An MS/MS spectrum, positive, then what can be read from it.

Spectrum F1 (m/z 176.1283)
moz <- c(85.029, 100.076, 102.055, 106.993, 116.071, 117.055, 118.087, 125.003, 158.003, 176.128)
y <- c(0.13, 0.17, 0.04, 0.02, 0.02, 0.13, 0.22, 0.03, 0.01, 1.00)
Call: Ion formula C8H18NO3+; adduct and structure open. Confidence 0.97. RT 0.8 min.
Peaks:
  176.128 precursor
  118.087 C5H12NO2+ (C3H6O lost)
  117.055 C5H9O3+ (C3H9N lost)
  116.071 C5H10NO2+ (C3H8O lost)
  102.055 C4H8NO2+ (C4H10O lost)
  100.076 C5H10NO+ (C3H8O2 lost)
  85.029 C4H5O2+ (C4H13NO lost)
Candidates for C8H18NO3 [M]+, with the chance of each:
  C[N+](C)(C)CC(=O)OCCCO (in silico), p=0.16
  COCCOC(=O)C[N+](C)(C)C (in silico), p=0.03
  other, p=0.81

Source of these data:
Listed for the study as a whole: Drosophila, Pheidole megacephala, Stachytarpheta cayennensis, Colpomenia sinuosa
Mass spectrometer: Q Exactive
Latitude and longitude as deposited: 21.64 N, 158.07 W
Extract: methanol-water (4:1)
Method: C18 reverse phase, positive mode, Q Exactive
Material: insect
Data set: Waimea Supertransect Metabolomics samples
